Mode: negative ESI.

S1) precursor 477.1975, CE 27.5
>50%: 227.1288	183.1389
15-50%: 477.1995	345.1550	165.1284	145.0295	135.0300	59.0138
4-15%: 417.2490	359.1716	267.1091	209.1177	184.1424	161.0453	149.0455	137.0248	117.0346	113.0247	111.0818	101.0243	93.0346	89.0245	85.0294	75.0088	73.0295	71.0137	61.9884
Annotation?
The ion is C21H33O12-.
Annotated peaks: 59.0138 = C2H3O2-; 71.0137 = C3H3O2-; 73.0295 = C3H5O2-; 75.0088 = C2H3O3-; 85.0294 = C4H5O2-; 89.0245 = C3H5O3-; 93.0346 = C6H5O-; 101.0243 = C4H5O3-; 111.0818 = C7H11O-; 113.0247 = C5H5O3-; 117.0346 = C8H5O-; 135.0300 = C4H7O5-; 137.0248 = C7H5O3-; 145.0295 = C9H5O2-; 149.0455 = C5H9O5-; 161.0453 = C6H9O5-; 165.1284 = C11H17O-; 183.1389 = C11H19O2-; 209.1177 = C12H17O3-; 227.1288 = C12H19O4-; 267.1091 = C10H19O8-; 345.1550 = C16H25O8- loss of C5H8O4; 359.1716 = C17H27O8- loss of C4H6O4; 477.1995 = C21H33O12- (precursor)

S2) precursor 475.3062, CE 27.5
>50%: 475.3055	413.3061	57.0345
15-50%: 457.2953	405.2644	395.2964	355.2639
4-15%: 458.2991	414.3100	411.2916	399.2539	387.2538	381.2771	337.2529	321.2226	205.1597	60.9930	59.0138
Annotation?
C28H43O6-; most likely C28H44O6 as [M-H]-. No structure assigned.
Annotated peaks: 57.0345 = C3H5O-; 59.0138 = C2H3O2-; 60.9930 = CHO3-; 205.1597 = C14H21O-; 355.2639 = C24H35O2- loss of C4H8O4; 387.2538 = C24H35O4- loss of C4H8O2; 395.2964 = C27H39O2- loss of CH4O4; 399.2539 = C25H35O4- loss of C3H8O2; 405.2644 = C24H37O5- loss of C4H6O; 411.2916 = C27H39O3- loss of CH2O2 + H2O; 413.3061 = C27H41O3- loss of CH2O3; 457.2953 = C28H41O5- loss of H2O; 475.3055 = C28H43O6- (precursor)

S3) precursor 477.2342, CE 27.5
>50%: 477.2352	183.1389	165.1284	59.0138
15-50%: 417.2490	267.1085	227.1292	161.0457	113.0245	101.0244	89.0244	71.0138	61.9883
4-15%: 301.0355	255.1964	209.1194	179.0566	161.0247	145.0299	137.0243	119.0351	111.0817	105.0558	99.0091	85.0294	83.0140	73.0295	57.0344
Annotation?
The ion is C22H37O11-.
Annotated peaks: 57.0344 = C3H5O-; 59.0138 = C2H3O2-; 71.0138 = C3H3O2-; 73.0295 = C3H5O2-; 83.0140 = C4H3O2-; 85.0294 = C4H5O2-; 89.0244 = C3H5O3-; 99.0091 = C4H3O3-; 101.0244 = C4H5O3-; 105.0558 = C4H9O3-; 111.0817 = C7H11O-; 113.0245 = C5H5O3-; 119.0351 = C4H7O4-; 137.0243 = C7H5O3-; 145.0299 = C9H5O2-; 161.0247 = C9H5O3-; 161.0457 = C6H9O5-; 165.1284 = C11H17O-; 179.0566 = C6H11O6-; 183.1389 = C11H19O2-; 209.1194 = C12H17O3-; 227.1292 = C12H19O4-; 255.1964 = C15H27O3-; 267.1085 = C10H19O8-; 477.2352 = C22H37O11- (precursor)

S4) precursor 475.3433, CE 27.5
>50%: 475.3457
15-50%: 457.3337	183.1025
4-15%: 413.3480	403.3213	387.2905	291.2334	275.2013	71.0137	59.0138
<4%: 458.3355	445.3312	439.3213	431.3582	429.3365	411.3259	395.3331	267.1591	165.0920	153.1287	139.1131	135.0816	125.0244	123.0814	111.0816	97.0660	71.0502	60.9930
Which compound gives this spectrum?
The ion is C29H47O5-.
Annotated peaks: 59.0138 = C2H3O2-; 60.9930 = CHO3-; 71.0137 = C3H3O2-; 71.0502 = C4H7O-; 97.0660 = C6H9O-; 111.0816 = C7H11O-; 123.0814 = C8H11O-; 125.0244 = C6H5O3-; 135.0816 = C9H11O-; 139.1131 = C9H15O-; 153.1287 = C10H17O-; 165.0920 = C10H13O2-; 183.1025 = C10H15O3-; 275.2013 = C18H27O2-; 291.2334 = C19H31O2- loss of C10H16O3; 387.2905 = C25H39O3- loss of C4H8O2; 395.3331 = C28H43O- loss of CH4O4; 403.3213 = C26H43O3- loss of C3H4O2; 439.3213 = C29H43O3- loss of 2 H2O; 457.3337 = C29H45O4- loss of H2O; 475.3457 = C29H47O5- (precursor)

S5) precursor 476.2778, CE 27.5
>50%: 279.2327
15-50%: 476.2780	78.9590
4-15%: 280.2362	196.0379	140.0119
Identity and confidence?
Lipid: LPE 18:2 (C23H44NO7P, [M-H]-).
Annotated peaks: 78.9590 = O3P-; 140.0119 = C2H7NO4P-; 196.0379 = C5H11NO5P-; 279.2327 = C18H31O2- loss of C5H12NO5P; 476.2780 = C23H43NO7P- (precursor)

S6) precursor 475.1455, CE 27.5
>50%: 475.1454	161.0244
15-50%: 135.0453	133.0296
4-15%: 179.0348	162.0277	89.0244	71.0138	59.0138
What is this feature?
The ion is C20H27O13-.
Annotated peaks: 59.0138 = C2H3O2-; 71.0138 = C3H3O2-; 89.0244 = C3H5O3-; 133.0296 = C8H5O2-; 135.0453 = C8H7O2-; 161.0244 = C9H5O3-; 179.0348 = C9H7O4-; 475.1454 = C20H27O13- (precursor)

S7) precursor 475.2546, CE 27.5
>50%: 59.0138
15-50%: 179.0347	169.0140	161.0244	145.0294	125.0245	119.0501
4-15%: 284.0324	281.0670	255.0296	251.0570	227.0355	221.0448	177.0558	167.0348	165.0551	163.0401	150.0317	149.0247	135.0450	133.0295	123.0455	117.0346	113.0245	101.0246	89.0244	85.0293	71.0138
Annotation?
Best ion formula, uncertain: C23H39O10-.
Annotated peaks: 59.0138 = C2H3O2-; 71.0138 = C3H3O2-; 85.0293 = C4H5O2-; 89.0244 = C3H5O3-; 101.0246 = C4H5O3-; 113.0245 = C5H5O3-; 117.0346 = C8H5O-; 119.0501 = C8H7O-; 123.0455 = C7H7O2-; 125.0245 = C6H5O3-; 133.0295 = C8H5O2-; 135.0450 = C8H7O2-; 145.0294 = C9H5O2-; 149.0247 = C8H5O3-; 161.0244 = C9H5O3-; 163.0401 = C9H7O3-; 165.0551 = C9H9O3-; 167.0348 = C8H7O4-; 169.0140 = C7H5O5-; 177.0558 = C10H9O3-; 179.0347 = C9H7O4-; 227.0355 = C13H7O4-; 251.0570 = C12H11O6-

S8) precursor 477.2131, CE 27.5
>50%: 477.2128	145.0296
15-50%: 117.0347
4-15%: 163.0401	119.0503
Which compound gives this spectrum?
C25H33O9-; most likely C25H34O9 as [M-H]-. No structure assigned.
Annotated peaks: 117.0347 = C8H5O-; 119.0503 = C8H7O-; 145.0296 = C9H5O2-; 163.0401 = C9H7O3-; 477.2128 = C25H33O9- (precursor)

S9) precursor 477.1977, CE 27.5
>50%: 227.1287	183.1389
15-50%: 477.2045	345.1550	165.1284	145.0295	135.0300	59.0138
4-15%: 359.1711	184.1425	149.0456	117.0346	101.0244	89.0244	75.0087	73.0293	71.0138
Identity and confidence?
The ion is C21H33O12-.
Annotated peaks: 59.0138 = C2H3O2-; 71.0138 = C3H3O2-; 73.0293 = C3H5O2-; 75.0087 = C2H3O3-; 89.0244 = C3H5O3-; 101.0244 = C4H5O3-; 117.0346 = C8H5O-; 135.0300 = C4H7O5-; 145.0295 = C9H5O2-; 149.0456 = C5H9O5-; 165.1284 = C11H17O-; 183.1389 = C11H19O2-; 227.1287 = C12H19O4-; 345.1550 = C16H25O8- loss of C5H8O4; 359.1711 = C17H27O8- loss of C4H6O4

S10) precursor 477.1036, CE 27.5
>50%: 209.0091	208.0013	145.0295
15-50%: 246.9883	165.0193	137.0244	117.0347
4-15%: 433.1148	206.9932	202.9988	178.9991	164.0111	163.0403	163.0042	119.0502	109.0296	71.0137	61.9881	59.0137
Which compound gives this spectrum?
C22H21O12-; most likely C22H22O12 as [M-H]-. No structure assigned.
Annotated peaks: 59.0137 = C2H3O2-; 71.0137 = C3H3O2-; 109.0296 = C6H5O2-; 117.0347 = C8H5O-; 119.0502 = C8H7O-; 137.0244 = C7H5O3-; 145.0295 = C9H5O2-; 163.0403 = C9H7O3-; 165.0193 = C8H5O4-; 209.0091 = C9H5O6-; 433.1148 = C21H21O10- loss of CO2

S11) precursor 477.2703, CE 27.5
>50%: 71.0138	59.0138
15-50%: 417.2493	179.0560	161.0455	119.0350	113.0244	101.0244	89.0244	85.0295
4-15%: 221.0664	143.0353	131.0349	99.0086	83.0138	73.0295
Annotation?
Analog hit: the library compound | CC(O)C=CC1C(C)C(OC2OC(CO)C(O)C(O)C2O)C(O)CC1(C)C | [M+CH3COO]- | delta +28.0313 | +C2H4. That gives C21H38O8 ([M+CH3COO]-). The scaffold is a hypothesis. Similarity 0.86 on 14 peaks.
Annotated peaks: 59.0138 = C2H3O2-; 71.0138 = C3H3O2-; 73.0295 = C3H5O2-; 83.0138 = C4H3O2-; 85.0295 = C4H5O2-; 89.0244 = C3H5O3-; 99.0086 = C4H3O3-; 101.0244 = C4H5O3-; 113.0244 = C5H5O3-; 143.0353 = C6H7O4-; 161.0455 = C6H9O5-; 417.2493 = C21H37O8- loss of C2H4O2

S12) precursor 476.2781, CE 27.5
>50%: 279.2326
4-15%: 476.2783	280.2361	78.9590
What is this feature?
Lipid: LPE 18:2 (C23H44NO7P, [M-H]-).
Annotated peaks: 78.9590 = O3P-; 279.2326 = C18H31O2- loss of C5H12NO5P; 476.2783 = C23H43NO7P- (precursor)

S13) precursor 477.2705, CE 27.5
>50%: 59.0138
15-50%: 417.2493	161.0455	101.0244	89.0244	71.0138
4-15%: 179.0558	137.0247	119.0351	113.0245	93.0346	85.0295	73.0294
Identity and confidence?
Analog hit: a known compound | CC(O)C=CC1C(C)C(OC2OC(CO)C(O)C(O)C2O)C(O)CC1(C)C | [M+CH3COO]- | delta +28.0313 | +C2H4. Likely C21H38O8, observed as [M+CH3COO]-. The scaffold is a hypothesis.
Annotated peaks: 59.0138 = C2H3O2-; 71.0138 = C3H3O2-; 73.0294 = C3H5O2-; 85.0295 = C4H5O2-; 89.0244 = C3H5O3-; 101.0244 = C4H5O3-; 113.0245 = C5H5O3-; 161.0455 = C6H9O5-; 417.2493 = C21H37O8- loss of C2H4O2

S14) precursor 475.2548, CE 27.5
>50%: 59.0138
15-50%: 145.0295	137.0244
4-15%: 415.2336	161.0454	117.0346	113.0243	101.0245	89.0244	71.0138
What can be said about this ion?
The ion is C23H39O10-.
Annotated peaks: 59.0138 = C2H3O2-; 71.0138 = C3H3O2-; 89.0244 = C3H5O3-; 101.0245 = C4H5O3-; 113.0243 = C5H5O3-; 117.0346 = C8H5O-; 137.0244 = C7H5O3-; 145.0295 = C9H5O2-; 161.0454 = C6H9O5-; 415.2336 = C21H35O8- loss of C2H4O2

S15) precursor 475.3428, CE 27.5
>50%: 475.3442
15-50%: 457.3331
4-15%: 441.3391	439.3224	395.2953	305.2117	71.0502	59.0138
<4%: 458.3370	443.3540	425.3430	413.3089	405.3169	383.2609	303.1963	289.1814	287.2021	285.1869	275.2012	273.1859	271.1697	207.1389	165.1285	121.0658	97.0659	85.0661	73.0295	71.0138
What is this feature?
The ion is C29H47O5-.
Annotated peaks: 59.0138 = C2H3O2-; 71.0138 = C3H3O2-; 71.0502 = C4H7O-; 73.0295 = C3H5O2-; 85.0661 = C5H9O-; 97.0659 = C6H9O-; 121.0658 = C8H9O-; 165.1285 = C11H17O-; 207.1389 = C13H19O2-; 273.1859 = C18H25O2-; 275.2012 = C18H27O2-; 285.1869 = C19H25O2- loss of C10H22O3; 287.2021 = C19H27O2- loss of C10H20O3; 289.1814 = C18H25O3- loss of C11H22O2; 303.1963 = C19H27O3- loss of C10H20O2; 305.2117 = C19H29O3- loss of C10H18O2; 395.2953 = C27H39O2- loss of C2H8O3; 439.3224 = C29H43O3- loss of 2 H2O; 457.3331 = C29H45O4- loss of H2O; 475.3442 = C29H47O5- (precursor)

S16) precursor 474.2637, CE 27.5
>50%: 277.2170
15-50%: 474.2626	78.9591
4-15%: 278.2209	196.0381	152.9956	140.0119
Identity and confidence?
LPE 18:3, C23H42NO7P, [M-H]-; lysophosphatidylethanolamine by its class-specific fragments. The chain is known only by its carbons and double bonds.
Annotated peaks: 78.9591 = O3P-; 140.0119 = C2H7NO4P-; 152.9956 = C3H6O5P-; 196.0381 = C5H11NO5P-; 277.2170 = C18H29O2- loss of C5H12NO5P; 474.2626 = C23H41NO7P- (precursor)

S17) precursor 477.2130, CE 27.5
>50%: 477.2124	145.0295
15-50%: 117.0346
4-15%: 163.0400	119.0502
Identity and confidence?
C25H33O9-; most likely C25H34O9 as [M-H]-. No structure assigned.
Annotated peaks: 117.0346 = C8H5O-; 119.0502 = C8H7O-; 145.0295 = C9H5O2-; 163.0400 = C9H7O3-; 477.2124 = C25H33O9- (precursor)

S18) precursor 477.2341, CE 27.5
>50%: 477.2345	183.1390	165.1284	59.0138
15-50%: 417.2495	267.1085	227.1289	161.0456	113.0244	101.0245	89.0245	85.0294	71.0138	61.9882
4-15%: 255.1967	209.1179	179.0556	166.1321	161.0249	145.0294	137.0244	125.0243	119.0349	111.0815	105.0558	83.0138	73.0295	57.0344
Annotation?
The ion is C22H37O11-.
Annotated peaks: 57.0344 = C3H5O-; 59.0138 = C2H3O2-; 71.0138 = C3H3O2-; 73.0295 = C3H5O2-; 83.0138 = C4H3O2-; 85.0294 = C4H5O2-; 89.0245 = C3H5O3-; 101.0245 = C4H5O3-; 105.0558 = C4H9O3-; 111.0815 = C7H11O-; 113.0244 = C5H5O3-; 119.0349 = C4H7O4-; 125.0243 = C6H5O3-; 137.0244 = C7H5O3-; 145.0294 = C9H5O2-; 161.0249 = C9H5O3-; 161.0456 = C6H9O5-; 165.1284 = C11H17O-; 179.0556 = C6H11O6-; 183.1390 = C11H19O2-; 209.1179 = C12H17O3-; 227.1289 = C12H19O4-; 255.1967 = C15H27O3-; 267.1085 = C10H19O8-; 477.2345 = C22H37O11- (precursor)

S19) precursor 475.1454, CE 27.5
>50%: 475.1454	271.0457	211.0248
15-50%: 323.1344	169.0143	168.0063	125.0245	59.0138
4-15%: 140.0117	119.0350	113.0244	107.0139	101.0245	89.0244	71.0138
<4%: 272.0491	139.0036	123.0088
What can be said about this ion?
C20H27O13-; most likely C20H28O13 as [M-H]-. No structure assigned.
Annotated peaks: 59.0138 = C2H3O2-; 71.0138 = C3H3O2-; 89.0244 = C3H5O3-; 101.0245 = C4H5O3-; 113.0244 = C5H5O3-; 119.0350 = C4H7O4-; 125.0245 = C6H5O3-; 168.0063 = C7H4O5-•; 169.0143 = C7H5O5-; 211.0248 = C9H7O6-; 271.0457 = C11H11O8-; 323.1344 = C13H23O9- loss of C7H4O4; 475.1454 = C20H27O13- (precursor)

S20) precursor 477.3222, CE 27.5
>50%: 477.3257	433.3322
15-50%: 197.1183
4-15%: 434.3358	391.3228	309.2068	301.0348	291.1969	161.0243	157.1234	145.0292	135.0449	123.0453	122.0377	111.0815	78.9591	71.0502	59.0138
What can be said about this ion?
C28H45O6-; most likely C28H46O6 as [M-H]-. No structure assigned.
Annotated peaks: 59.0138 = C2H3O2-; 71.0502 = C4H7O-; 111.0815 = C7H11O-; 123.0453 = C7H7O2-; 135.0449 = C8H7O2-; 145.0292 = C9H5O2-; 157.1234 = C9H17O2-; 161.0243 = C9H5O3-; 197.1183 = C11H17O3-; 291.1969 = C18H27O3- loss of C10H18O3; 309.2068 = C18H29O4- loss of C10H16O2; 391.3228 = C25H43O3- loss of C3H2O3; 433.3322 = C27H45O4- loss of CO2; 477.3257 = C28H45O6- (precursor)

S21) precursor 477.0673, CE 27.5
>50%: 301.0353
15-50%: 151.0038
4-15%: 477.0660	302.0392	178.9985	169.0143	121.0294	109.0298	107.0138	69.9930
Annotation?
Level 2: Quercetin-3-O-glucuronide | C21H18O13 | [M-H]- | O=C(O)C1OC(Oc2c(-c3ccc(O)c(O)c3)oc3cc(O)cc(O)c3c2=O)C(O)C(O)C1O Isomers are not excluded.
Annotated peaks: 109.0298 = C6H5O2-; 121.0294 = C7H5O2-; 169.0143 = C7H5O5-; 301.0353 = C15H9O7- loss of C6H8O6; 477.0660 = C21H17O13- (precursor)

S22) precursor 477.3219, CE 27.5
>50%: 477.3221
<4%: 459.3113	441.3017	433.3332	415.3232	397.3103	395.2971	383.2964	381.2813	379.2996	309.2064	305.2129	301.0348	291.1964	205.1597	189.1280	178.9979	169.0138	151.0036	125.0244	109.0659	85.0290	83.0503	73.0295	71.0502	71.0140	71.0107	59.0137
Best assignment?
C28H45O6-; most likely C28H46O6 as [M-H]-. No structure assigned.
Annotated peaks: 59.0137 = C2H3O2-; 71.0140 = C3H3O2-; 71.0502 = C4H7O-; 73.0295 = C3H5O2-; 83.0503 = C5H7O-; 85.0290 = C4H5O2-; 109.0659 = C7H9O-; 125.0244 = C6H5O3-; 169.0138 = C7H5O5-; 189.1280 = C13H17O-; 205.1597 = C14H21O-; 291.1964 = C18H27O3- loss of C10H18O3; 305.2129 = C19H29O3- loss of C9H16O3; 381.2813 = C26H37O2- loss of C2H8O4; 383.2964 = C26H39O2- loss of C2H6O4; 395.2971 = C27H39O2- loss of CH6O4; 415.3232 = C27H43O3- loss of CH2O3; 433.3332 = C27H45O4- loss of CO2; 441.3017 = C28H41O4- loss of 2 H2O; 459.3113 = C28H43O5- loss of H2O; 477.3221 = C28H45O6- (precursor)

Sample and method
Study organism: Rosa multiflora
Acquired on: Q Exactive
Title: Reference metabolome of Rosa multiflora, several tissues, redundant spectra removed
